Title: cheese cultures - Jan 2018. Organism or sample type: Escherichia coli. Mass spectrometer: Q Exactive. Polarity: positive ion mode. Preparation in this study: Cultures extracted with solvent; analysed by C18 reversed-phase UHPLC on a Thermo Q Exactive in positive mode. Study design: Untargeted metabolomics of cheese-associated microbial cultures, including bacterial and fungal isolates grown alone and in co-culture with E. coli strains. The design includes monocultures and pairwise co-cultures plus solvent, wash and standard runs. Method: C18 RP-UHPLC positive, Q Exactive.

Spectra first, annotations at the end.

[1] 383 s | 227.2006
• 69.070  100 [C5H9+]
• 83.086  72 [C6H11+]
• 95.086  64 [C7H11+]
• 135.117  64
• 97.101  56 [C7H13+]
• 191.180  56 [C14H23+ (loss of 2 H2O)]
• 81.070  51 [C6H9+]
• 121.101  45 [C9H13+]
• 57.070  45 [C4H9+]
• 109.101  43 [C8H13+]
• 71.086  39 [C5H11+]
• 55.055  39 [C4H7+]
• 209.190  38 [C14H25O+ (loss of H2O)]
• 107.085  37 [C8H11+]
[2] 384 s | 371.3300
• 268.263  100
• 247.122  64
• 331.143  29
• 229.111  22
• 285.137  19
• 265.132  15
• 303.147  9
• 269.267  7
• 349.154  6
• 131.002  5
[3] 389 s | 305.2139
• 287.203  100 [C16H31O2S+ (loss of H2O)]
• 83.086  21 [C6H11+]
• 69.070  20 [C5H9+]
• 97.101  14 [C7H13+]
• 95.086  12 [C7H11+]
• 57.070  11 [C4H9+]
• 81.070  10 [C6H9+]
• 55.055  9 [C4H7+]
• 121.101  7 [C9H13+]
• 288.206  6
• 84.960  6
• 93.070  6 [C7H9+]
• 135.117  6 [C10H15+]
• 111.117  5 [C8H15+]
[4] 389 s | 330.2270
• 130.050  100 [C5H8NO3+]
• 148.060  92 [C5H10NO4+]
• 84.044  38 [C4H6NO+]
• 175.015  35
• 102.055  32 [C4H8NO2+]
• 57.070  12 [C4H9+]
• 95.086  12 [C7H11+]
• 83.049  7
• 71.086  6 [C5H11+]
• 71.050  6
• 90.977  5
• 242.907  5
• 97.101  5 [C7H13+]
[5] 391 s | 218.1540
• 120.044  100 [C7H6NO+ (loss of C7H14)]
• 218.154  58 [C14H20NO+ precursor]
• 200.143  41 [C14H18N+ (loss of H2O)]
• 153.937  19
• 158.096  15 [C11H12N+ (loss of C3H8O)]
• 135.926  10
• 106.065  7 [C7H8N+]
• 171.104  7
• 156.081  6 [C11H10N+ (loss of C3H10O)]
• 118.065  5 [C8H8N+]
• 177.103  4
[6] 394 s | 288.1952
• 288.196  100 [C18H26NO2+ precursor]
• 148.112  27 [C10H14N+]
• 216.139  16 [C14H18NO+ (loss of C4H8O)]
• 270.184  10 [C18H24NO+ (loss of H2O)]
• 106.086  10 [C4H12NO2+]
• 90.977  7
• 228.138  6 [C15H18NO+ (loss of C3H8O)]
• 242.907  5
• 88.076  5 [C4H10NO+]
• 242.154  4 [C16H20NO+ (loss of C2H6O)]
• 242.190  4 [C17H24N+ (loss of CH2O2)]
• 57.034  2 [C3H5O+]
• 95.085  2 [C7H11+]
• 106.065  2 [C7H8N+]
[7] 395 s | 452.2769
• 311.258  100 [C19H35O3+]
• 62.060  30 [C2H8NO+]
• 280.262  11 [C18H34NO+]
• 312.261  10
• 69.070  7 [C5H9+]
• 155.010  7 [C3H8O5P+]
• 83.085  6 [C6H11+]
• 121.101  6 [C9H13+]
• 81.070  6 [C6H9+]
• 95.086  6 [C7H11+]
• 67.055  6 [C5H7+]
[8] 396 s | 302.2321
• 120.066  100 [C4H10NO3+]
• 74.060  37 [C3H8NO+]
• 102.055  36 [C4H8NO2+]
• 84.960  15
• 256.883  12
• 56.050  11 [C3H6N+]
• 57.070  8 [C4H9+]
• 109.101  4 [C8H13+]

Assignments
1 (227.2006): Ion formula C14H27O2+; adduct and structure open.
2 (371.3300): Not annotated.
3 (305.2139): C16H33O3S+; most likely C16H32O3S as [M+H]+. No structure assigned.
4 (330.2270): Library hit: glutamate dodecanoic acid; C17H31NO5; [M+H]+; CCCCCCCCCCCC(=O)NC(CCC(=O)O)C(=O)O. The spectrum does not place double bonds or branches.
5 (218.1540): Ion formula C14H20NO+; adduct and structure open.
6 (288.1952): Ion formula C18H26NO2+; adduct and structure open.
7 (452.2769): Lipid: LPE 16:1 (C21H42NO7P, [M+H]+).
8 (302.2321): C16H32NO4+; most likely C16H31NO4 as [M+H]+. No structure assigned. Likely class: Carboxylic acids and derivatives.
Structure candidates for C16H31NO4 [M+H]+, most likely first: Thr-C12:0, CCCCCCCCCCCC(=O)NC(C(=O)O)C(C)O: 21%; not listed: 79%
